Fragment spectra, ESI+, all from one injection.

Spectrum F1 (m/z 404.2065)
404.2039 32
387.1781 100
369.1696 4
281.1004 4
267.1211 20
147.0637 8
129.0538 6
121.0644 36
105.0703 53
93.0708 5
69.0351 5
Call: Likely formula C22H26O6 ([M+NH4]+, ion C22H30NO6+). Retention 0.5 min.
Ranked candidates for C22H26O6 [M+NH4]+: Cc1ccc(C2OC3COC(c4ccc(C)cc4)OC3C(C(O)CO)O2)cc1 47% | Cc1cccc(C2OC3COC(c4cccc(C)c4)OC3C(C(O)CO)O2)c1 6% | Cc1ccccc1C1OC2COC(c3ccccc3C)OC2C(C(O)CO)O1 5% | Cc1ccc(C2OCC(C3OC(c4ccc(C)cc4)OC3C(O)CO)O2)cc1 4% | other 38%
Peaks: 105.0703 = C8H9+ | 121.0644 = C8H9O+ | 129.0538 = C6H9O3+ | 267.1211 = C14H19O5+ | 281.1004 = C14H17O6+ | 369.1696 = C22H25O5+ | 387.1781 = C22H27O6+ | 404.2039 = C22H30NO6+ precursor

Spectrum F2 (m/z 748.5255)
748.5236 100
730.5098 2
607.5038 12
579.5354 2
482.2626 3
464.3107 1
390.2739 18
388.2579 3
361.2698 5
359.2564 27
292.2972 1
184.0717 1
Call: Likely formula C43H74NO7P ([M+H]+, ion C43H75NO7P+). Likely class: Glycerophospholipids. Retention 6.4 min.
Peaks: 359.2564 = C23H35O3+ | 388.2579 = C20H39NO4P+ | 390.2739 = C20H41NO4P+ | 482.2626 = C25H41NO6P+ | 579.5354 = C37H71O4+ | 748.5236 = C43H75NO7P+ precursor

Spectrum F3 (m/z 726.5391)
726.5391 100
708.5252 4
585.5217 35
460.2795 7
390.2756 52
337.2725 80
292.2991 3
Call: [M+H]+ of PE O-36:4, C41H76NO7P. Retention 6.8 min.
Peaks: 292.2991 = C20H38N+ | 337.2725 = C21H37O3+ | 390.2756 = C20H41NO4P+ | 460.2795 = C23H43NO6P+ | 585.5217 = C39H69O3+ | 726.5391 = C41H77NO7P+ precursor

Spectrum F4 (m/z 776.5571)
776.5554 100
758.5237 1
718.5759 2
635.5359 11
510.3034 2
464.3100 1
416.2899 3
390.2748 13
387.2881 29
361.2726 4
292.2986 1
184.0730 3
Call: Ion formula C45H79NO7P+; adduct and structure open. Likely class: Glycerophospholipids. Retention 6.8 min.
Peaks: 184.0730 = C5H15NO4P+ | 361.2726 = C23H37O3+ | 387.2881 = C25H39O3+ | 390.2748 = C20H41NO4P+ | 416.2899 = C22H43NO4P+ | 776.5554 = C45H79NO7P+ precursor

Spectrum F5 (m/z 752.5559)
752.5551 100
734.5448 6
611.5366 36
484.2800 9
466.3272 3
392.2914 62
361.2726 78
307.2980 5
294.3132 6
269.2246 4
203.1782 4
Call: Ion formula C43H79NO7P+; adduct and structure open. Likely class: Glycerophospholipids. Retention 7.2 min.
Peaks: 203.1782 = C15H23+ | 269.2246 = C20H29+ | 294.3132 = C20H40N+ | 307.2980 = C21H39O+ | 361.2726 = C23H37O3+ | 392.2914 = C20H43NO4P+ | 484.2800 = C25H43NO6P+ | 611.5366 = C41H71O3+ | 734.5448 = C43H77NO6P+ | 752.5551 = C43H79NO7P+ precursor

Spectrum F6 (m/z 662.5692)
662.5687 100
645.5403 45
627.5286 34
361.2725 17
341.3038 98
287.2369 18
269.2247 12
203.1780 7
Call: Head-group and chain ions give diacylglycerol: DG 18:0_20:4, C41H72O5, [M+NH4]+. Retention 8.2 min.
Peaks: 203.1780 = C15H23+ | 269.2247 = C20H29+ | 287.2369 = C20H31O+ | 341.3038 = C21H41O3+ | 361.2725 = C23H37O3+ | 645.5403 = C41H73O5+ | 662.5687 = C41H76NO5+ precursor

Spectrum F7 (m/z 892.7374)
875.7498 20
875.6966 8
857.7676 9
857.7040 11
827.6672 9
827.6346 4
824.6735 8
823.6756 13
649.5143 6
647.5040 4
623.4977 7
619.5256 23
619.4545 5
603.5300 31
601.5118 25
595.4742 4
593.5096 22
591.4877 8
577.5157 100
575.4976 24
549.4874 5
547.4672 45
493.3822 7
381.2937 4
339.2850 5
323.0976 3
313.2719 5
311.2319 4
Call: triacylglycerol; TG 54:8; C57H94O6; [M+NH4]+. Retention 9.9 min.
Peaks: 313.2719 = C19H37O3+ | 549.4874 = C35H65O4+ | 577.5157 = C37H69O4+ | 593.5096 = C37H69O5+ | 595.4742 = C39H63O4+ | 603.5300 = C39H71O4+ | 619.5256 = C39H71O5+ | 649.5143 = C43H69O4+ | 823.6756 = C53H91O6+ | 824.6735 = C52H90NO6+ | 857.7040 = C57H93O5+

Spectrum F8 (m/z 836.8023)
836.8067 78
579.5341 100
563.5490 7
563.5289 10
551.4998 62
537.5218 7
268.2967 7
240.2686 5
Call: Likely formula C53H102O5 ([M+NH4]+, ion C53H106NO5+). Likely class: Glycerolipids. Retention 11.2 min.
Peaks: 240.2686 = C16H34N+ | 537.5218 = C35H69O3+ | 551.4998 = C35H67O4+ | 579.5341 = C37H71O4+ | 836.8067 = C53H106NO5+ precursor

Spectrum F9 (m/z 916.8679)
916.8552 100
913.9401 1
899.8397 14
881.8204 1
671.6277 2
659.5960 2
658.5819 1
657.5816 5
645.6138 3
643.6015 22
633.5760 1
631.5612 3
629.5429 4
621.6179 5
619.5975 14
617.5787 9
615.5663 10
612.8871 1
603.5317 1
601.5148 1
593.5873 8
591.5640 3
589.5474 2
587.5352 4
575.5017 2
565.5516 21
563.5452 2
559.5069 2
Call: Likely formula C59H110O5 ([M+NH4]+, ion C59H114NO5+). Likely class: Glycerolipids. Retention 11.3 min.
Peaks: 559.5069 = C37H67O3+ | 565.5516 = C37H73O3+ | 575.5017 = C37H67O4+ | 587.5352 = C39H71O3+ | 593.5873 = C39H77O3+ | 603.5317 = C39H71O4+ | 615.5663 = C41H75O3+ | 619.5975 = C41H79O3+ | 621.6179 = C41H81O3+ | 631.5612 = C41H75O4+ | 643.6015 = C43H79O3+ | 645.6138 = C43H81O3+ | 659.5960 = C43H79O4+ | 899.8397 = C59H111O5+

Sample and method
Organism: Homo sapiens
Material: plasma
Title: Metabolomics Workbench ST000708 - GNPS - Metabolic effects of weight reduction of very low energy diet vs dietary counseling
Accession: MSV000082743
